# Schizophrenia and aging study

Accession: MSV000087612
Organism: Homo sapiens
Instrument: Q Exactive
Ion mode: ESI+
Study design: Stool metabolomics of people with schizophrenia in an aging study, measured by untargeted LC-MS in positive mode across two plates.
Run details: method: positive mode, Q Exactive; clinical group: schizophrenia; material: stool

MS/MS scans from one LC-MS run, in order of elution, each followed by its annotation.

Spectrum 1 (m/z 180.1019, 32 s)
msms = {70.9421: 5, 72.0811: 3, 84.0808: (7, "C5H10N+ (loss of C5H4O2)"), 85.0285: (5, "C4H5O2+ (loss of C6H9N)"), 86.0964: 5, 105.0336: 3, 111.9684: 32, 112.9668: 3, 123.0441: 3, 127.0390: 3, 129.1024: 3, 129.9792: 9, 134.0966: (100, "C9H12N+ (loss of CH2O2)"), 135.0806: 3, 135.1000: 12, 136.0760: (8, "C8H10NO+ (loss of C2H4O)"), 139.9636: 10, 157.9739: 7, 162.0912: 4, 164.0703: (6, "C9H10NO2+ (loss of CH4)"), 176.9743: 3, 180.1019: (32, "precursor")}
ID: Ion C10H14NO2+, likely [M+H]+ of C10H13NO2; structure open. (p = 0.95).
Candidates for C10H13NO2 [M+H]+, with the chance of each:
N-Methylphenylalanine, CNC(Cc1ccccc1)C(=O)O (11%)
not listed (89%)

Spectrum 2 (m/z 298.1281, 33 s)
msms = {85.0285: (7, "C4H5O2+"), 87.0314: 8, 91.0541: (13, "C7H7+"), 120.0809: (44, "C8H10N+"), 130.0653: (9, "C9H8N+"), 131.0579: 22, 132.0809: (19, "C9H10N+"), 144.0808: (15, "C10H10N+"), 156.0809: (10, "C11H10N+"), 162.0912: (5, "C10H12NO+"), 166.0861: (12, "C9H12NO2+"), 198.0918: (10, "C13H12NO+"), 216.1017: (11, "C13H14NO2+ (loss of CH6O4)"), 234.1123: (100, "C13H16NO3+ (loss of CH2O2 + H2O)"), 235.1157: 16, 244.0967: (6, "C14H14NO3+ (loss of 3 H2O)"), 252.1229: (16, "C13H18NO4+ (loss of CH2O2)"), 262.1071: (65, "C14H16NO4+ (loss of 2 H2O)"), 263.1108: 10, 280.1177: (96, "C14H18NO5+ (loss of H2O)"), 281.1215: 17, 298.1286: (7, "precursor")}
ID: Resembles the [M+H]+ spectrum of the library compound (O=CC(NC(Cc1ccccc1)C(=O)O)C(O)C(O)C(O)CO, m/z 328.1391); the precursor differs by -CH2O. So [M+H]+ of C14H19NO6. The formula is firmer than the structure.

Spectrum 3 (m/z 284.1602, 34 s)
msms = {70.0654: (56, "C4H8N+"), 72.0810: (22, "C4H10N+"), 84.0445: (4, "C4H6NO+"), 84.0808: (12, "C5H10N+"), 86.0964: (13, "C5H12N+"), 89.0596: (5, "C4H9O2+"), 91.8884: 4, 100.0757: (5, "C5H10NO+"), 102.0546: 4, 110.0713: 4, 116.0707: (100, "C5H10NO2+"), 137.0459: 10, 141.1024: (41, "C7H13N2O+"), 143.1180: (35, "C7H15N2O+"), 165.0545: (12, "C9H9O3+"), 169.0972: (28, "C8H13N2O2+"), 171.1125: (7, "C8H15N2O2+"), 195.0654: (10, "C10H11O4+ (loss of C3H11N3)"), 213.1232: (20, "C10H17N2O3+ (loss of C3H5NO)"), 239.1020: (5, "C11H15N2O4+ (loss of C2H7N)"), 267.1331: (7, "C13H19N2O4+ (loss of NH3)"), 284.1613: (14, "precursor")}
ID: Ion C13H22N3O4+, likely [M+H]+ of C13H21N3O4; structure open. (p = 0.99).
Candidates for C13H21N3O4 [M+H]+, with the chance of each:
Ala-Pro-Pro, CC(N)C(=O)N1CCCC1C(=O)N1CCCC1C(=O)O (24%)
Pro-Ala-Pro, CC(NC(=O)C1CCCN1)C(=O)N1CCCC1C(=O)O (11%)
not listed (65%)

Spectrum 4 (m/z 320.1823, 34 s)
msms = {60.0447: (10, "C2H6NO+"), 70.0654: (12, "C4H8N+"), 72.0811: (8, "C4H10N+"), 84.0808: (21, "C5H10N+"), 86.0964: (60, "C5H12N+"), 87.0553: (10, "C3H7N2O+"), 91.8881: 6, 100.0756: (5, "C5H10NO+"), 110.0714: (7, "C5H8N3+"), 111.0444: (10, "C6H7O2+"), 120.0658: (10, "C4H10NO3+"), 128.0707: (6, "C6H10NO2+"), 128.1072: (7, "C7H14NO+"), 173.1286: (100, "C8H17N2O2+"), 174.1320: 14, 201.1236: (17, "C9H17N2O3+"), 240.1230: (5, "C12H18NO4+ (loss of CH8N2O2)"), 244.1069: 5, 258.1330: (8, "C12H20NO5+ (loss of CH6N2O)"), 267.1336: (8, "C13H19N2O4+ (loss of 2 H2O + NH3)"), 286.1284: 7, 302.1723: (6, "C13H24N3O5+ (loss of H2O)")}
ID: Ion C13H26N3O6+, likely [M+H]+ of C13H25N3O6; structure open. (p = 0.96).
Candidates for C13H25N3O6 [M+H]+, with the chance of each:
Ser-Leu-Thr, CC(C)CC(NC(=O)C(N)CO)C(=O)NC(C(=O)O)C(C)O (30%)
Ser-Ile-Thr, CCC(C)C(NC(=O)C(N)CO)C(=O)NC(C(=O)O)C(C)O (12%)
not listed (58%)

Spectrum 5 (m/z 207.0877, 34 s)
msms = {55.0547: 4, 59.0495: (4, "C3H7O+"), 70.0653: 2, 71.0494: (31, "C4H7O+"), 86.0964: 2, 87.0441: (11, "C4H7O2+"), 89.0598: 5, 100.0757: 2, 101.0598: (8, "C5H9O2+"), 103.0390: 14, 103.0753: 2, 108.0808: (20, "C7H10N+ (loss of C2HN3O2)"), 113.0597: 2, 120.0809: 3, 125.0599: 3, 137.0460: (100, "C5H5N4O+ (loss of C4H6O)"), 138.0493: 6, 146.0603: 2, 163.0964: 6, 171.0650: 5, 184.9694: 4, 207.0878: (99, "precursor")}
ID: Ion C9H11N4O2+, likely [M+H]+ of C9H10N4O2; structure open. Likely class: Imidazopyrimidines. (p = 0.94)
